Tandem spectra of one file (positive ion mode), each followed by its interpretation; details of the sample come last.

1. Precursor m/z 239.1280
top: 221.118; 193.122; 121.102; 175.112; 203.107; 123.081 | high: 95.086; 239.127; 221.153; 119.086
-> The ion is C13H19O4+. Estimated probability 1.00. RT = 12.6 min.
Peak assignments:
- 239.127 C13H19O4+ precursor
- 221.118 C13H17O3+ (H2O lost)
- 203.107 C13H15O2+ (2 H2O lost)
- 193.122 C12H17O2+ (CH2O2 lost)
- 175.112 C12H15O+ (CH2O2 + H2O lost)
- 123.081 C8H11O+
- 121.102 C9H13+
- 119.086 C9H11+
- 95.086 C7H11+

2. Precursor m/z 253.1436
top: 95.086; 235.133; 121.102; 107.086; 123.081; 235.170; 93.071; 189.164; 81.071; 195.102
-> The ion is C14H21O4+. Estimated probability 0.99. RT = 12.6 min.
Peak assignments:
- 235.133 C14H19O3+ (H2O lost)
- 195.102 C11H15O3+ (C3H6O lost)
- 123.081 C8H11O+
- 121.102 C9H13+
- 107.086 C8H11+
- 95.086 C7H11+
- 93.071 C7H9+
- 81.071 C6H9+

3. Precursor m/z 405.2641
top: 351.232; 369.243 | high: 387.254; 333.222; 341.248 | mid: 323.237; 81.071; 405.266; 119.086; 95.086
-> The ion is C24H37O5+. Likely class: Steroids and steroid derivatives. Estimated probability 1.00. RT = 12.6 min.
Peak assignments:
- 405.266 C24H37O5+ precursor
- 387.254 C24H35O4+ (H2O lost)
- 369.243 C24H33O3+ (2 H2O lost)
- 351.232 C24H31O2+ (3 H2O lost)
- 341.248 C23H33O2+ (CH2O2 + H2O lost)
- 333.222 C24H29O+ (H8O4 lost)
- 323.237 C23H31O+ (CH6O4 lost)
- 119.086 C9H11+
- 95.086 C7H11+
- 81.071 C6H9+

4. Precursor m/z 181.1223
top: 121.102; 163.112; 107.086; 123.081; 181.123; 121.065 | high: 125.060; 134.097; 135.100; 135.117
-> The ion is C11H17O2+. Estimated probability 1.00. RT = 12.5 min.
Peak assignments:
- 181.123 C11H17O2+ precursor
- 163.112 C11H15O+ (H2O lost)
- 135.117 C10H15+ (CH2O2 lost)
- 125.060 C7H9O2+ (C4H8 lost)
- 123.081 C8H11O+ (C3H6O lost)
- 121.102 C9H13+ (C2H4O2 lost)
- 121.065 C8H9O+ (C3H8O lost)
- 107.086 C8H11+ (C3H6O2 lost)

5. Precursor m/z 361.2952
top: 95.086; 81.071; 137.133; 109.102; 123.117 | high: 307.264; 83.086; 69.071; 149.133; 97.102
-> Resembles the [M+H]+ spectrum of 13,14-dihydro Prostaglandin F1-alpha (CCCCCC(O)CCC1C(O)CC(O)C1CCCCCCC(=O)O, m/z 359.2792); the precursor differs by +H2. 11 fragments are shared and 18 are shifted. Ion C20H41O5+, neutral C20H40O5. The formula is firmer than the structure. RT = 12.6 min.
Peak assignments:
- 307.264 C20H35O2+ (3 H2O lost)
- 149.133 C11H17+
- 137.133 C10H17+
- 123.117 C9H15+
- 109.102 C8H13+
- 97.102 C7H13+
- 95.086 C7H11+
- 83.086 C6H11+
- 81.071 C6H9+
- 69.071 C5H9+

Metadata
Source: Mus musculus
Mass spectrometer: Q-Exactive
Study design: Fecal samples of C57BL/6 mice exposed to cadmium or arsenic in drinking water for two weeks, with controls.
Run details: method: nanoLC Q-Exactive positive DDA; medium: drinking water; time: 2 weeks exposure; strain: C57BL/6; material: feces
Study: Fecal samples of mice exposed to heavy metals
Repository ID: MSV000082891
